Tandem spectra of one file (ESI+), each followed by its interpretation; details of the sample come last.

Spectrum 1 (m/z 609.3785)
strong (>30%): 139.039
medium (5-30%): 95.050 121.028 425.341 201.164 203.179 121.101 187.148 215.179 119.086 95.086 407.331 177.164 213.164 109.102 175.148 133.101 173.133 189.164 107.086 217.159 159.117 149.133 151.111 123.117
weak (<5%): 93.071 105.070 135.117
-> Fragments: 425.341 C29H45O2+, 203.179 C15H23+, 201.164 C15H21+, 139.039 C7H7O3+, 121.028 C7H5O2+, 95.050 C6H7O+. C37H53O7+; most likely C37H52O7 as [M+H]+. No structure assigned. (p = 0.93). Retention 6.5 min.

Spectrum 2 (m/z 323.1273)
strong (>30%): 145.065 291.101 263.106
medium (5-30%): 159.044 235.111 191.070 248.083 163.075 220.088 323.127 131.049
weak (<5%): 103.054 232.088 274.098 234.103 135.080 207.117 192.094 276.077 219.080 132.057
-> Assigned ions: 291.101 C19H15O3+, 145.065 C10H9O+. Best ion formula, uncertain: C20H19O4+. (p = 0.70). Retention 5.9 min.

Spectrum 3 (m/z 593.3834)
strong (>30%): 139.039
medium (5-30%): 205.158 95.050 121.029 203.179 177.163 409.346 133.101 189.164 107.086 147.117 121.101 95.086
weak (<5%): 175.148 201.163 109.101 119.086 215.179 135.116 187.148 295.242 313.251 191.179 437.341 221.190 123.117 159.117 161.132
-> Fragment formulas: 205.158 C14H21O+, 139.039 C7H7O3+, 121.029 C7H5O2+, 95.050 C6H7O+. C37H53O6+; most likely C37H52O6 as [M+H]+. No structure assigned. (p = 0.91). Retention 8.1 min.

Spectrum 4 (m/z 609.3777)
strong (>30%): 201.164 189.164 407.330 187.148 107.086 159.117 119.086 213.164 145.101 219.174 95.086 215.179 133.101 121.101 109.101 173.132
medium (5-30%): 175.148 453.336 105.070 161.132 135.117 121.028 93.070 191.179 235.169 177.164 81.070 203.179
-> Fragment formulas: 407.330 C29H43O+, 201.164 C15H21+, 189.164 C14H21+. C37H53O7+; most likely C37H52O7 as [M+H]+. No structure assigned. (p = 0.91). Retention 6.0 min.

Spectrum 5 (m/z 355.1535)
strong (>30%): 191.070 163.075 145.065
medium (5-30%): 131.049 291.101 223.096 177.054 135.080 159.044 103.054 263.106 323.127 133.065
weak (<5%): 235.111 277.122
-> Main product ions: 191.070 C11H11O3+, 163.075 C10H11O2+, 145.065 C10H9O+. Ion formula C21H23O5+; adduct and structure open. (p = 0.99). Retention 5.9 min.

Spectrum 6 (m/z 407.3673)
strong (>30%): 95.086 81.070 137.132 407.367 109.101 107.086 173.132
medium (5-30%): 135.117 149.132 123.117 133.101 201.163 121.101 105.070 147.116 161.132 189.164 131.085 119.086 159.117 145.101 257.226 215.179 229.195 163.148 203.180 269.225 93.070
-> Peaks explained: 173.132 C13H17+, 137.132 C10H17+, 109.101 C8H13+, 107.086 C8H11+, 95.086 C7H11+, 81.070 C6H9+. Ion formula C30H47+; adduct and structure open. (p = 0.97). Retention 8.5 min.

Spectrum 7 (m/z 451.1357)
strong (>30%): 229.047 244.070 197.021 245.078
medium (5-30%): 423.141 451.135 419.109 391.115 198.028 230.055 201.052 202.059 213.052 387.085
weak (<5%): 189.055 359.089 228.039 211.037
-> Main product ions: 245.078 C12H14NaO4+, 229.047 C11H10NaO4+, 197.021 C10H6NaO3+. C23H24NaO8+; most likely C23H24O8 as [M+Na]+. No structure assigned. (p = 0.95). Retention 6.0 min.

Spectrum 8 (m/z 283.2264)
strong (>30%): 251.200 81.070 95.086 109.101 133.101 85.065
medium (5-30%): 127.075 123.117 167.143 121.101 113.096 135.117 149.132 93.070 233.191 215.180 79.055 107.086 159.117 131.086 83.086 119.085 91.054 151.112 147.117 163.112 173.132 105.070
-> Peaks explained: 251.200 C16H27O2+, 109.101 C8H13+, 95.086 C7H11+, 81.070 C6H9+. Ion formula C17H31O3+; adduct and structure open. Likely class: Fatty Acyls. (p = 1.00). Retention 7.3 min.

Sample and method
Source: Stachytarpheta cayennensis
Acquired on: Q Exactive
Extract: methanol-water (4:1)
Latitude and longitude as deposited: 21.59 N, 157.96 W
Method: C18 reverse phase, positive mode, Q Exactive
Material: plant
Dataset: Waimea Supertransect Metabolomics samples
